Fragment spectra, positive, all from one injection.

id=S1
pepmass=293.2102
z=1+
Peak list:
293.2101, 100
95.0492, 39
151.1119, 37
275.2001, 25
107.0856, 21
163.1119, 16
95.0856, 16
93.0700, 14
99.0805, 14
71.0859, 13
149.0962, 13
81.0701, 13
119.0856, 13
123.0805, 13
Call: Composition C18H29O3+; not identified further. Estimated probability 1.00. RT 245 s.
Peaks: 71.0859: C5H11+; 81.0701: C6H9+; 93.0700: C7H9+; 95.0492: C6H7O+; 95.0856: C7H11+; 99.0805: C6H11O+; 107.0856: C8H11+; 119.0856: C9H11+; 123.0805: C8H11O+; 149.0962: C10H13O+; 151.1119: C10H15O+; 163.1119: C11H15O+; 275.2001: C18H27O2+; 293.2101: C18H29O3+ precursor

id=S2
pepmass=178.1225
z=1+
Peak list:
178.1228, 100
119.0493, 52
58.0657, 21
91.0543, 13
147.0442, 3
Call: Composition C11H16NO+; not identified further. Estimated probability 1.00. RT 236 s.
Ranked candidates for C11H16NO [M]+: (2-formylphenyl)methyl-trimethylazanium, C[N+](C)(C)Cc1ccccc1C=O, p=0.16; trimethyl(phenacyl)azanium, C[N+](C)(C)CC(=O)c1ccccc1, p=0.09; (3-formylphenyl)methyl-trimethylazanium, C[N+](C)(C)Cc1cccc(C=O)c1, p=0.06; other, p=0.69
Peaks: 58.0657: C3H8N+; 91.0543: C7H7+; 119.0493: C8H7O+; 178.1228: C11H16NO+ precursor

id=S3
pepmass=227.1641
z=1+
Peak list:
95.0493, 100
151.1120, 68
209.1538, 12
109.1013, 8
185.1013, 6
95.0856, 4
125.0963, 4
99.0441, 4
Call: Composition C13H23O3+; not identified further. Estimated probability 1.00. RT 248 s.
Peaks: 95.0493: C6H7O+; 95.0856: C7H11+; 99.0441: C5H7O2+; 109.1013: C8H13+; 125.0963: C8H13O+; 151.1120: C10H15O+; 209.1538: C13H21O2+

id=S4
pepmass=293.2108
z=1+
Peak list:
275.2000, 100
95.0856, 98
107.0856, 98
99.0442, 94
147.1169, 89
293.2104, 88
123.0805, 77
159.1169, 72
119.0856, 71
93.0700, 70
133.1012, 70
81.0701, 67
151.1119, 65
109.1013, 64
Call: Composition C18H29O3+; not identified further. Estimated probability 1.00. RT 234 s.
Peaks: 81.0701: C6H9+; 93.0700: C7H9+; 95.0856: C7H11+; 99.0442: C5H7O2+; 107.0856: C8H11+; 109.1013: C8H13+; 119.0856: C9H11+; 123.0805: C8H11O+; 133.1012: C10H13+; 147.1169: C11H15+; 151.1119: C10H15O+; 159.1169: C12H15+; 275.2000: C18H27O2+; 293.2104: C18H29O3+ precursor

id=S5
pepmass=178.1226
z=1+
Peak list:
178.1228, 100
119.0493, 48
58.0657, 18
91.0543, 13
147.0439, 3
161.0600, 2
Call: Composition C11H16NO+; not identified further. Estimated probability 1.00. RT 246 s.
Ranked candidates for C11H16NO [M]+: (3-formylphenyl)methyl-trimethylazanium, C[N+](C)(C)Cc1cccc(C=O)c1, p=0.30; (2-formylphenyl)methyl-trimethylazanium, C[N+](C)(C)Cc1ccccc1C=O, p=0.27; trimethyl(phenacyl)azanium, C[N+](C)(C)CC(=O)c1ccccc1, p=0.16; (4-formylphenyl)methyl-trimethylazanium, C[N+](C)(C)Cc1ccc(C=O)cc1, p=0.04; other, p=0.23
Peaks: 58.0657: C3H8N+; 91.0543: C7H7+; 119.0493: C8H7O+; 178.1228: C11H16NO+ precursor

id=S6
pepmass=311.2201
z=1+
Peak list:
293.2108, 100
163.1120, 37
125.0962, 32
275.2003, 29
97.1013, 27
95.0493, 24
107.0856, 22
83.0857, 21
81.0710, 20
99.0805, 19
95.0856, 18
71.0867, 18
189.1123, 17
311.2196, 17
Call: Composition C18H31O4+; not identified further. Estimated probability 1.00. RT 241 s.
Peaks: 83.0857: C6H11+; 95.0493: C6H7O+; 95.0856: C7H11+; 97.1013: C7H13+; 99.0805: C6H11O+; 107.0856: C8H11+; 125.0962: C8H13O+; 163.1120: C11H15O+; 189.1123: C9H17O4+; 275.2003: C18H27O2+; 293.2108: C18H29O3+; 311.2196: C18H31O4+ precursor

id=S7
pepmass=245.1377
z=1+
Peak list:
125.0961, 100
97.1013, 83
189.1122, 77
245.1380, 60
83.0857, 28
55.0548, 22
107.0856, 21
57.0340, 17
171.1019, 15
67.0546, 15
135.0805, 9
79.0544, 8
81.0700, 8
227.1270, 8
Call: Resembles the [M+H]+ spectrum of Diethyl 2-methyl-3-oxosuccinate (CCOC(=O)C(=O)C(C)C(=O)OCC, m/z 203.0914); the precursor differs by +C3H6. Formula C12H20O5, [M+H]+. The scaffold is a hypothesis. RT 236 s.
Peaks: 55.0548: C4H7+; 57.0340: C3H5O+; 67.0546: C5H7+; 79.0544: C6H7+; 81.0700: C6H9+; 83.0857: C6H11+; 97.1013: C7H13+; 107.0856: C8H11+; 125.0961: C8H13O+; 135.0805: C9H11O+; 171.1019: C9H15O3+; 189.1122: C9H17O4+; 245.1380: C12H21O5+ precursor

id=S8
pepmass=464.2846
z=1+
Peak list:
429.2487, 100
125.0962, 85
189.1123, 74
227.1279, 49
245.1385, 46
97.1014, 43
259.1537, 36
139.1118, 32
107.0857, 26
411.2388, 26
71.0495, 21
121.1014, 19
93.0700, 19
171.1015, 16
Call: C22H42NO9+; most likely C22H38O9 as [M+NH4]+. No structure assigned. Estimated probability 0.95. RT 233 s.
Ranked candidates for C22H38O9 [M+NH4]+: COC(=O)CCCCCCCC(=O)OCC(O)COC(=O)CCCCCCCC(=O)O (in silico), p=0.05; COC(=O)CCCCCCCC(=O)OC(CO)COC(=O)CCCCCCCC(=O)O (in silico), p=0.04; COC(=O)CCCCCCCC(=O)OCC(CO)OC(=O)CCCCCCCC(=O)O (in silico), p=0.04; other, p=0.87
Peaks: 71.0495: C4H7O+; 93.0700: C7H9+; 97.1014: C7H13+; 107.0857: C8H11+; 125.0962: C8H13O+; 139.1118: C9H15O+; 171.1015: C9H15O3+; 189.1123: C9H17O4+; 227.1279: C12H19O4+; 245.1385: C12H21O5+; 259.1537: C13H23O5+; 411.2388: C22H35O7+; 429.2487: C22H37O8+

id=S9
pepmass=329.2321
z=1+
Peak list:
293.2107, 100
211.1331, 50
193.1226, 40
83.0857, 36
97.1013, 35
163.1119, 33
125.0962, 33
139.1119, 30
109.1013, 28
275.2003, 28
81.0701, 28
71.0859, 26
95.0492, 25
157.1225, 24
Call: C18H33O5+; most likely C18H32O5 as [M+H]+. No structure assigned. Estimated probability 0.83. RT 242 s.
Peaks: 71.0859: C5H11+; 81.0701: C6H9+; 83.0857: C6H11+; 95.0492: C6H7O+; 97.1013: C7H13+; 109.1013: C8H13+; 125.0962: C8H13O+; 139.1119: C9H15O+; 157.1225: C9H17O2+; 163.1119: C11H15O+; 211.1331: C12H19O3+; 275.2003: C18H27O2+; 293.2107: C18H29O3+

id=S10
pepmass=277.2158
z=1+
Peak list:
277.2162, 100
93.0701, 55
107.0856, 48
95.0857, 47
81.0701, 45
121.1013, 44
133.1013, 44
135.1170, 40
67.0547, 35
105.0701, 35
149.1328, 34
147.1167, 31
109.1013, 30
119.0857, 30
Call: Composition C18H29O2+; not identified further. Estimated probability 1.00. RT 230 s.
Peaks: 67.0547: C5H7+; 81.0701: C6H9+; 93.0701: C7H9+; 95.0857: C7H11+; 105.0701: C8H9+; 107.0856: C8H11+; 109.1013: C8H13+; 119.0857: C9H11+; 133.1013: C10H13+; 135.1170: C10H15+; 147.1167: C11H15+; 149.1328: C11H17+; 277.2162: C18H29O2+ precursor

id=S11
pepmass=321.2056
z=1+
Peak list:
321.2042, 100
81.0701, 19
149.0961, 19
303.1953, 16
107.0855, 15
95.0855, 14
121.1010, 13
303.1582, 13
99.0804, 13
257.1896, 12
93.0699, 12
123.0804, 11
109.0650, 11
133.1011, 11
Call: C19H29O4+; most likely C19H28O4 as [M+H]+. No structure assigned. Estimated probability 0.79. RT 235 s.
Peaks: 81.0701: C6H9+; 93.0699: C7H9+; 95.0855: C7H11+; 99.0804: C6H11O+; 107.0855: C8H11+; 109.0650: C7H9O+; 123.0804: C8H11O+; 133.1011: C10H13+; 149.0961: C10H13O+; 257.1896: C18H25O+; 303.1953: C19H27O3+; 321.2042: C19H29O4+ precursor

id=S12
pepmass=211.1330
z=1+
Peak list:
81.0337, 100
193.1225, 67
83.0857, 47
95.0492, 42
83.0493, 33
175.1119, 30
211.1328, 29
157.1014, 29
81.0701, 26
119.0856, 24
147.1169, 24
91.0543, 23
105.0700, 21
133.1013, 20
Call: Composition C12H19O3+; not identified further. Estimated probability 1.00. RT 242 s.
Peaks: 81.0337: C5H5O+; 81.0701: C6H9+; 83.0493: C5H7O+; 83.0857: C6H11+; 91.0543: C7H7+; 95.0492: C6H7O+; 105.0700: C8H9+; 119.0856: C9H11+; 133.1013: C10H13+; 147.1169: C11H15+; 157.1014: C12H13+; 175.1119: C12H15O+; 193.1225: C12H17O2+; 211.1328: C12H19O3+ precursor

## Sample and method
Source: Homo sapiens
Instrument: Q Exactive
Sample metadata: material: vagina; extract: ethanol-water (9:1); method: C18 positive ESI, Q Exactive; clinical group: healthy
Dataset: Amerindians UrbanizationGradient
Accession: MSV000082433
